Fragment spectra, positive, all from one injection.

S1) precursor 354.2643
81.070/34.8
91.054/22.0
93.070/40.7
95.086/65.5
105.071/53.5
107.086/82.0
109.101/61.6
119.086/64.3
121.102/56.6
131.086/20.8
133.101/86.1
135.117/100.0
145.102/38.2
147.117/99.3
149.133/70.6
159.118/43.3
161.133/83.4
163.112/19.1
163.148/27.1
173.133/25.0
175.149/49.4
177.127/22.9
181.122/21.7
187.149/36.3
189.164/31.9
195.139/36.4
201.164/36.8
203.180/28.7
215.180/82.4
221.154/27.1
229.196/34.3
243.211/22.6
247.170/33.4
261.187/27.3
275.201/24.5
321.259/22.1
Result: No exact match. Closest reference: Deoxycholic acid, CC(CCC(=O)O)C1CCC2C3CCC4CC(O)CCC4(C)C3CC(O)C12C ([M+NH4]+ 410.3265), shifted by -56.0626 (-C4H8). Formula C20H32O4, [M+NH4]+. Treat the relationship as a lead only. It comes off at 5.7 min.
Peaks: 275.201 C18H27O2+ (loss of C2H9NO2); 261.187 C17H25O2+ (loss of C3H11NO2); 243.211 C18H27+; 229.196 C17H25+; 221.154 C14H21O2+; 203.180 C15H23+; 195.139 C12H19O2+; 189.164 C14H21+; 187.149 C14H19+; 175.149 C13H19+; 173.133 C13H17+; 163.148 C12H19+; 161.133 C12H17+; 159.118 C12H15+; 149.133 C11H17+; 147.117 C11H15+; 145.102 C11H13+; 135.117 C10H15+; 133.101 C10H13+; 131.086 C10H11+; 121.102 C9H13+; 119.086 C9H11+; 109.101 C8H13+; 107.086 C8H11+; 105.071 C8H9+; 95.086 C7H11+; 93.070 C7H9+; 91.054 C7H7+; 81.070 C6H9+

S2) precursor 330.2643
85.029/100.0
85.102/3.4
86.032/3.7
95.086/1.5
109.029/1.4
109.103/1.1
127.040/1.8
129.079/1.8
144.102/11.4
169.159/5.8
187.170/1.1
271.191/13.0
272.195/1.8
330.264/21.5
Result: CAR 11:0, C18H35NO4, [M+H]+; acylcarnitine by its class-specific fragments. It comes off at 5.5 min.
Peaks: 330.264 C18H36NO4+ precursor; 271.191 C15H27O4+ (loss of C3H9N); 169.159 C11H21O+; 144.102 C7H14NO2+; 85.029 C4H5O2+

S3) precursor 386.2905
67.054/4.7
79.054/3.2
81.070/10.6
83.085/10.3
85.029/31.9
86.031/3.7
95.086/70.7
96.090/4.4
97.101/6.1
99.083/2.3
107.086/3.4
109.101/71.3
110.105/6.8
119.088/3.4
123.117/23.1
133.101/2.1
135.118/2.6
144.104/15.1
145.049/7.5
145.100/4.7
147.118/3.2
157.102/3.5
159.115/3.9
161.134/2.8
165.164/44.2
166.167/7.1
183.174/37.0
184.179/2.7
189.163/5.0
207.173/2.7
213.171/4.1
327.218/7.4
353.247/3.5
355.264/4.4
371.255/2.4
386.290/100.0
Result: Level 3: CAR 14:1;O | C21H39NO5 | [M+H]+. It comes off at 5.7 min.
Peaks: 327.218 C18H31O5+ (loss of C3H9N); 183.174 C12H23O+; 165.164 C12H21+; 157.102 C12H13+; 147.118 C11H15+; 145.049 C6H9O4+; 123.117 C9H15+; 109.101 C8H13+; 107.086 C8H11+; 97.101 C7H13+; 95.086 C7H11+; 85.029 C4H5O2+; 83.085 C6H11+; 81.070 C6H9+; 79.054 C6H7+; 67.054 C5H7+

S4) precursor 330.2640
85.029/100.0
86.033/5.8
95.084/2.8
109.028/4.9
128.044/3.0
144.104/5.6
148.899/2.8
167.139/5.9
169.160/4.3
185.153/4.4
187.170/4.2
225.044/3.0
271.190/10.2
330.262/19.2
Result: acylcarnitine; CAR 11:0; C18H35NO4; [M+H]+. Branching and the place of the chain on the backbone are not determined. It comes off at 5.5 min.
Peaks: 330.262 C18H36NO4+ precursor; 271.190 C15H27O4+ (loss of C3H9N); 187.170 C11H23O2+; 185.153 C11H21O2+; 109.028 C6H5O2+; 85.029 C4H5O2+

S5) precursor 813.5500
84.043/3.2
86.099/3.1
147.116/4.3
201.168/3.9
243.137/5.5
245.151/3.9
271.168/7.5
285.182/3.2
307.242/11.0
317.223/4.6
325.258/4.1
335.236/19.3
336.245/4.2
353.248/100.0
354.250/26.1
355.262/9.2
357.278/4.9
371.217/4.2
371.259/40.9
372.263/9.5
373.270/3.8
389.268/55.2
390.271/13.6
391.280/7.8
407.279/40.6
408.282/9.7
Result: Composition C48H77O10+; not identified further. Likely class: Steroids and steroid derivatives. Confidence 1.00. It comes off at 5.4 min.
Peaks: 407.279 C24H39O5+; 389.268 C24H37O4+; 371.259 C24H35O3+; 357.278 C24H37O2+; 355.262 C24H35O2+; 353.248 C24H33O2+; 307.242 C23H31+; 243.137 C16H19O2+; 147.116 C11H15+

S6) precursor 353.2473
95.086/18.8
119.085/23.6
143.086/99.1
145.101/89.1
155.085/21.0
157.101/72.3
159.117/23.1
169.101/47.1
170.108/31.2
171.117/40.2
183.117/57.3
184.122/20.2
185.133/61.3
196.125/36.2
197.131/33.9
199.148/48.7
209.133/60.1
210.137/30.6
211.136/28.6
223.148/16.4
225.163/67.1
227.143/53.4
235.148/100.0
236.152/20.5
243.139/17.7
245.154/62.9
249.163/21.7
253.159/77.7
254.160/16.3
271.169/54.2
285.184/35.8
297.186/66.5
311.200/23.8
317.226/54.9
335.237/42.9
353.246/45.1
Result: Composition C24H33O2+; not identified further. Likely class: Steroids and steroid derivatives. Confidence 1.00. It comes off at 5.4 min.
Peaks: 353.246 C24H33O2+ precursor; 335.237 C24H31O+ (loss of H2O); 317.226 C24H29+ (loss of 2 H2O); 311.200 C21H27O2+ (loss of C3H6); 297.186 C20H25O2+ (loss of C4H8); 285.184 C19H25O2+ (loss of C5H8); 271.169 C18H23O2+ (loss of C6H10); 253.159 C18H21O+; 245.154 C16H21O2+; 243.139 C16H19O2+; 235.148 C18H19+; 227.143 C16H19O+; 225.163 C17H21+; 223.148 C17H19+; 209.133 C16H17+; 199.148 C15H19+; 196.125 C15H16+•; 185.133 C14H17+; 183.117 C14H15+; 171.117 C13H15+; 169.101 C13H13+; 159.117 C12H15+; 157.101 C12H13+; 155.085 C12H11+; 145.101 C11H13+; 143.086 C11H11+; 119.085 C9H11+; 95.086 C7H11+

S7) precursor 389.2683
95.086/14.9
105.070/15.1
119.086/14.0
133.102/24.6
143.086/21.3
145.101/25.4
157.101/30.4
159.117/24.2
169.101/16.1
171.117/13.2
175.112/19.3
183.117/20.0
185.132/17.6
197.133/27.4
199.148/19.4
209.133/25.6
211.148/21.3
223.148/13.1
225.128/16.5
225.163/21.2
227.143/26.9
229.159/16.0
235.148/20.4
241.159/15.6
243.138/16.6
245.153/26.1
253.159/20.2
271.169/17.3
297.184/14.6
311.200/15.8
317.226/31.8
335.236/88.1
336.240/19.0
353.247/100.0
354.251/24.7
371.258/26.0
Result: Composition C24H37O4+; not identified further. Likely class: Steroids and steroid derivatives. Confidence 1.00. It comes off at 5.3 min.
Peaks: 371.258 C24H35O3+ (loss of H2O); 353.247 C24H33O2+ (loss of 2 H2O); 335.236 C24H31O+ (loss of 3 H2O); 317.226 C24H29+ (loss of H8O4); 311.200 C21H27O2+ (loss of C3H10O2); 271.169 C18H23O2+; 245.153 C16H21O2+; 243.138 C16H19O2+; 241.159 C17H21O+; 229.159 C16H21O+; 227.143 C16H19O+; 225.163 C17H21+; 211.148 C16H19+; 209.133 C16H17+; 199.148 C15H19+; 197.133 C15H17+; 185.132 C14H17+; 183.117 C14H15+; 175.112 C12H15O+; 171.117 C13H15+; 169.101 C13H13+; 159.117 C12H15+; 157.101 C12H13+; 145.101 C11H13+; 143.086 C11H11+; 133.102 C10H13+; 119.086 C9H11+; 105.070 C8H9+; 95.086 C7H11+

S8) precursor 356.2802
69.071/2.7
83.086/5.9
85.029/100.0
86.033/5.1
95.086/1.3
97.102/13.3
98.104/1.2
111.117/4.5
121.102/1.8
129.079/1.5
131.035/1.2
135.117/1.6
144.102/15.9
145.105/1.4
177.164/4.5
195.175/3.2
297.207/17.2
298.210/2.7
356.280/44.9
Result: Fragments are those of a acylcarnitine. Mass fits CAR 13:1, C20H37NO4, as [M+H]+. The chain is known only by its carbons and double bonds. It comes off at 5.9 min.
Peaks: 356.280 C20H38NO4+ precursor; 297.207 C17H29O4+ (loss of C3H9N); 177.164 C13H21+; 144.102 C7H14NO2+; 111.117 C8H15+; 97.102 C7H13+; 85.029 C4H5O2+; 83.086 C6H11+

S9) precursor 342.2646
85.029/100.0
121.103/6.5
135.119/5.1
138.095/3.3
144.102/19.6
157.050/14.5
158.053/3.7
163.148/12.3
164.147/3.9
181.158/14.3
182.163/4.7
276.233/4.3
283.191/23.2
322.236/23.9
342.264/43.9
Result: [M+H]+ of CAR 12:1, C19H35NO4 (rule-based lipid annotation). It comes off at 5.6 min.
Peaks: 342.264 C19H36NO4+ precursor; 283.191 C16H27O4+ (loss of C3H9N); 276.233 C18H30NO+ (loss of CH6O3); 181.158 C12H21O+; 163.148 C12H19+; 157.050 C7H9O4+; 144.102 C7H14NO2+; 85.029 C4H5O2+

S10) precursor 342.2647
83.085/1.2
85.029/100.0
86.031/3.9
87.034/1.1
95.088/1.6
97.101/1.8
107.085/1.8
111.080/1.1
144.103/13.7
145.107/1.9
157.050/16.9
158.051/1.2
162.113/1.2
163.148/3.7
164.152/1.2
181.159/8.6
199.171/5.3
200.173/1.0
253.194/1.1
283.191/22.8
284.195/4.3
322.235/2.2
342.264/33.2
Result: CAR 12:1, C19H35NO4, [M+H]+; acylcarnitine by its class-specific fragments. It comes off at 5.6 min.
Peaks: 342.264 C19H36NO4+ precursor; 283.191 C16H27O4+ (loss of C3H9N); 199.171 C12H23O2+; 181.159 C12H21O+; 157.050 C7H9O4+; 144.103 C7H14NO2+; 85.029 C4H5O2+

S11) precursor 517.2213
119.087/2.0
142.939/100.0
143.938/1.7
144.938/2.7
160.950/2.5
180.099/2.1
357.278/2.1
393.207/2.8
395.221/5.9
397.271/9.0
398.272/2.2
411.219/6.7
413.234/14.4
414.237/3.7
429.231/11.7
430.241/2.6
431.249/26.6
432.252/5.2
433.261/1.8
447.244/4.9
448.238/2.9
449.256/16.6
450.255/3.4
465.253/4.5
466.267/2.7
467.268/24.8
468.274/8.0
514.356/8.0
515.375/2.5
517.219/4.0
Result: No confident match or formula. It comes off at 5.8 min.

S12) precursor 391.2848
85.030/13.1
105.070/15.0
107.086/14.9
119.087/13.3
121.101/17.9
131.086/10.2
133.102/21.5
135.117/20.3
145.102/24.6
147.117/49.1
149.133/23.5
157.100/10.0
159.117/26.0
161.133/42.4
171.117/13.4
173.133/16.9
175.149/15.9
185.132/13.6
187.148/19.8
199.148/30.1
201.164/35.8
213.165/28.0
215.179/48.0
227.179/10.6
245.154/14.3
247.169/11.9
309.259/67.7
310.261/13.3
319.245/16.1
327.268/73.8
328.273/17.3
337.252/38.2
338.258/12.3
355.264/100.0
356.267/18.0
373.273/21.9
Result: Neutral formula C24H38O4 ([M+H]+); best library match 12-Ketolithocholic acid, SMILES CC(CCC(=O)O)C1CCC2C3CCC4CC(O)CCC4(C)C3CC(=O)C12C. Compound class: Lipids and lipid-like molecules / Steroids and steroid derivatives. It comes off at 5.9 min.
Peaks: 373.273 C24H37O3+ (loss of H2O); 355.264 C24H35O2+ (loss of 2 H2O); 337.252 C24H33O+ (loss of 3 H2O); 327.268 C23H35O+ (loss of CH2O2 + H2O); 309.259 C23H33+ (loss of CH6O4); 247.169 C16H23O2+; 245.154 C16H21O2+; 227.179 C17H23+; 215.179 C16H23+; 213.165 C16H21+; 201.164 C15H21+; 199.148 C15H19+; 187.148 C14H19+; 185.132 C14H17+; 175.149 C13H19+; 173.133 C13H17+; 171.117 C13H15+; 161.133 C12H17+; 159.117 C12H15+; 157.100 C12H13+; 149.133 C11H17+; 147.117 C11H15+; 145.102 C11H13+; 135.117 C10H15+; 133.102 C10H13+; 131.086 C10H11+; 121.101 C9H13+; 119.087 C9H11+; 107.086 C8H11+; 105.070 C8H9+

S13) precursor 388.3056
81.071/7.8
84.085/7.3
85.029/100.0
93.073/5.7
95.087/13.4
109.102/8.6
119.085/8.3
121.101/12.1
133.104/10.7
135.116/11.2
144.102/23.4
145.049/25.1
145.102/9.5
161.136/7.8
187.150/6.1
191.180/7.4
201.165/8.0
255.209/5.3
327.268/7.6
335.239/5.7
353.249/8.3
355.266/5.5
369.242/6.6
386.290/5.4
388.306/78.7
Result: CAR 14:0;O, C21H41NO5, [M+H]+; acylcarnitine by its class-specific fragments. Only the carbons, unsaturation and extra oxygens of the chain are known. It comes off at 5.9 min.
Peaks: 388.306 C21H42NO5+ precursor; 201.165 C15H21+; 191.180 C14H23+; 145.102 C11H13+; 145.049 C6H9O4+; 144.102 C7H14NO2+; 135.116 C10H15+; 121.101 C9H13+; 119.085 C9H11+; 109.102 C8H13+; 85.029 C4H5O2+

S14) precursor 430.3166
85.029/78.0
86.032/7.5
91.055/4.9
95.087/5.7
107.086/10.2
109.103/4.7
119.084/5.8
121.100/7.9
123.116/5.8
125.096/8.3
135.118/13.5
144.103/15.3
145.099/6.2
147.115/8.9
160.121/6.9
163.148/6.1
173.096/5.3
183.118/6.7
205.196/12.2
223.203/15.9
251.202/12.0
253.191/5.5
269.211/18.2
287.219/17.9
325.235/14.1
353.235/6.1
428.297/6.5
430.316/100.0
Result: acylcarnitine; CAR 16:1;O2; C23H43NO6; [M+H]+. It comes off at 5.6 min.
Peaks: 430.316 C23H44NO6+ precursor; 269.211 C16H29O3+; 251.202 C16H27O2+; 205.196 C15H25+; 183.118 C14H15+; 173.096 C12H13O+; 163.148 C12H19+; 144.103 C7H14NO2+; 135.118 C10H15+; 125.096 C8H13O+; 123.116 C9H15+; 107.086 C8H11+; 91.055 C7H7+; 85.029 C4H5O2+

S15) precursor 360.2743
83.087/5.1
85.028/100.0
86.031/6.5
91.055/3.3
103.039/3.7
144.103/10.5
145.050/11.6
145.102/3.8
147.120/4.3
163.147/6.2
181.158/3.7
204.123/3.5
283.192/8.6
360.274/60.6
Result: Fragments are those of a acylcarnitine. Mass fits CAR 12:0;O, C19H37NO5, as [M+H]+. It comes off at 5.3 min.
Peaks: 360.274 C19H38NO5+ precursor; 283.192 C16H27O4+ (loss of C3H11NO); 163.147 C12H19+; 145.050 C6H9O4+; 85.028 C4H5O2+

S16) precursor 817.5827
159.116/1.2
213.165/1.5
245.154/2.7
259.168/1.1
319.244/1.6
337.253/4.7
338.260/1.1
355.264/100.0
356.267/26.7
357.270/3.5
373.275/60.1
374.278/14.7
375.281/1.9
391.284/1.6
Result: Composition C48H81O10+; not identified further. Likely class: Steroids and steroid derivatives. Confidence 1.00. It comes off at 5.7 min.
Peaks: 373.275 C24H37O3+; 355.264 C24H35O2+; 337.253 C24H33O+
Structure candidates for C24H40O5 [2M+H]+, most likely first: 30% cholic acid, CC(CCC(=O)O)C1CCC2C3C(O)CC4CC(O)CCC4(C)C3CC(O)C12C; 70% none of these

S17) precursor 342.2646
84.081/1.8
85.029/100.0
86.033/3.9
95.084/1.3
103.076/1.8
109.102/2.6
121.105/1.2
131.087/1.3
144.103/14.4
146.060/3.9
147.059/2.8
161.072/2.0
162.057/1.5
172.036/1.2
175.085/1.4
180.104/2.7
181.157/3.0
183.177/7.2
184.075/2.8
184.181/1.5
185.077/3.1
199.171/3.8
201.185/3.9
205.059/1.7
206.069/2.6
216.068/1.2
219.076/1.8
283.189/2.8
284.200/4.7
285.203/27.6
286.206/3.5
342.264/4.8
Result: Fragments are those of a acylcarnitine. Mass fits CAR 12:1, C19H35NO4, as [M+H]+. The chain is known only by its carbons and double bonds. It comes off at 5.8 min.
Peaks: 342.264 C19H36NO4+ precursor; 144.103 C7H14NO2+; 85.029 C4H5O2+

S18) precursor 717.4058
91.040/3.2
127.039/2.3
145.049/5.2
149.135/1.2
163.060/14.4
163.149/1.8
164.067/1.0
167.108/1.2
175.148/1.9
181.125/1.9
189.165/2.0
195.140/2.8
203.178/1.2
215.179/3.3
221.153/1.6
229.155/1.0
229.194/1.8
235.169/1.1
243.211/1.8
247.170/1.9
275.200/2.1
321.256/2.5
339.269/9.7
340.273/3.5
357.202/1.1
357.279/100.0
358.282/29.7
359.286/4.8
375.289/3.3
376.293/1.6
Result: Composition C36H61O14+; not identified further. Likely class: Steroids and steroid derivatives. Confidence 0.98. It comes off at 5.5 min.
Peaks: 357.279 C24H37O2+; 339.269 C24H35O+; 163.060 C6H11O5+; 145.049 C6H9O4+

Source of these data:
Sample origin: Acinonyx jubatus
Acquired on: maXis
Study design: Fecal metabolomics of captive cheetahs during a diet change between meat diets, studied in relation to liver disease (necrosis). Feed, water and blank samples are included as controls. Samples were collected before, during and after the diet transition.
Treatment: original diet (Special Beef)
Health: unhealthy
Method: C18 positive ESI maXis
Material: feces
Study: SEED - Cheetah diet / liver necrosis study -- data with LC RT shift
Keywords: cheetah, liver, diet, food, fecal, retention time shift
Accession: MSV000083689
